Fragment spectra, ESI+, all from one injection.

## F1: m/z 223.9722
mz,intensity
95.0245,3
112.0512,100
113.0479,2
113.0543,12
No annotation. Elutes at 187 s. Collision energy 35.

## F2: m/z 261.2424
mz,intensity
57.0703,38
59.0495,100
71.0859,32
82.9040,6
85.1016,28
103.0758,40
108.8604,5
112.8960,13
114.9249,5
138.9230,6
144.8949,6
Likely formula C15H32O3 ([M+H]+, ion C15H33O3+). Likely class: Organooxygen compounds. Confidence 0.97. Elutes at 187 s. Collision energy 35.
Ranked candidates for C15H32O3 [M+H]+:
1-[2-(2-methoxyethoxy)ethoxy]decane, CCCCCCCCCCOCCOCCOC (0.45)
something else (0.55)

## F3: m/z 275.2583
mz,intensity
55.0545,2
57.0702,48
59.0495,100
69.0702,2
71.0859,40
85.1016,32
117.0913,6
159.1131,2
Likely formula C16H34O3 ([M+H]+, ion C16H35O3+). Confidence 0.99. Elutes at 189 s. Collision energy 35.
Ranked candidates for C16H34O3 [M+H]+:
1-(1-decoxypropan-2-yloxy)propan-2-ol, CCCCCCCCCCOCC(C)OCC(C)O (0.11)
CC(C)CCCC(C)CCOCC(C)OCC(C)O (in silico) (0.08)
something else (0.81)

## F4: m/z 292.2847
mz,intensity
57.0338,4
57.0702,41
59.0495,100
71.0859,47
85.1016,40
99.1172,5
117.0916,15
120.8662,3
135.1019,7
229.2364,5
Likely formula C16H34O3 ([M+NH4]+, ion C16H38NO3+). Confidence 0.95. Elutes at 189 s. Collision energy 35.

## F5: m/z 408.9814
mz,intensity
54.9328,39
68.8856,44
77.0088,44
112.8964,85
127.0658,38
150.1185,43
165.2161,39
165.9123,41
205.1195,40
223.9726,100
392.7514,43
No annotation. Elutes at 190 s. Collision energy 35.

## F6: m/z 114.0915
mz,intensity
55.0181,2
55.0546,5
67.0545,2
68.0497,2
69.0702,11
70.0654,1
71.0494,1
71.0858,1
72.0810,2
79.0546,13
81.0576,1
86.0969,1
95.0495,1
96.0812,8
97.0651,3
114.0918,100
Composition C6H12NO+; not identified further. Confidence 1.00. Elutes at 191 s. Collision energy 35.

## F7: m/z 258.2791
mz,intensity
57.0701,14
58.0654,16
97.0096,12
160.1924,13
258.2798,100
Composition C16H36NO+; not identified further. Confidence 0.91. Elutes at 191 s. Collision energy 35.

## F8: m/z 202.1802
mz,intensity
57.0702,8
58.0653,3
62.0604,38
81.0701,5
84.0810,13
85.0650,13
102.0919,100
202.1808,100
Putatively 4-Hydroxy-1-(2-hydroxyethyl)-2,2,6,6-tetramethylpiperidine (C11H23NO2, [M+H]+): CC1(C)CC(O)CC(C)(C)N1CCO Isomers are not excluded. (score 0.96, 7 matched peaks). Elutes at 191 s. Collision energy 35.

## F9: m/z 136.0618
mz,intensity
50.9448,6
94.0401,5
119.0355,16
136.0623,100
Composition C5H6N5+; not identified further. Confidence 1.00. Elutes at 191 s. Collision energy 35.

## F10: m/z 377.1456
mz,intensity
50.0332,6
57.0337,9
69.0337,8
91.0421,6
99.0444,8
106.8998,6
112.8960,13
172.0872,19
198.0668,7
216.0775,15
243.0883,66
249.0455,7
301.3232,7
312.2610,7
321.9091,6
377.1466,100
C17H20N4O6, [M+H]+: Riboflavin or an isomer (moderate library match). Cc1cc2nc3c(=O)[nH]c(=O)nc-3n(CC(O)C(O)C(O)CO)c2cc1C. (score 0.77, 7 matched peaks). Elutes at 191 s. Collision energy 35.

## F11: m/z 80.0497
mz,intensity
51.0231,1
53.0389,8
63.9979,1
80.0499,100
Composition C5H6N+; not identified further. Possibly formed in the source. Confidence 1.00. Elutes at 192 s. Collision energy 35.

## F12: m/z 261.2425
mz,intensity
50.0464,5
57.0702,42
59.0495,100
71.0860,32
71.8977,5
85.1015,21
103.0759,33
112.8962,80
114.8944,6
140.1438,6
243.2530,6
Likely formula C15H32O3 ([M+H]+, ion C15H33O3+). Likely class: Organooxygen compounds. Confidence 0.96. Elutes at 193 s. Collision energy 35.
Ranked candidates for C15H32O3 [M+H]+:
1-[2-(2-methoxyethoxy)ethoxy]decane, CCCCCCCCCCOCCOCCOC (0.45)
something else (0.55)

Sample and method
Organism: Vibrio cholerae
MS platform: Thermo Fusion Orbitrap
Sample metadata: genotype: wild type; material: bacterial cells; strain: N16961 background; method: hilic pos; sample source: Bacterial origin
Project: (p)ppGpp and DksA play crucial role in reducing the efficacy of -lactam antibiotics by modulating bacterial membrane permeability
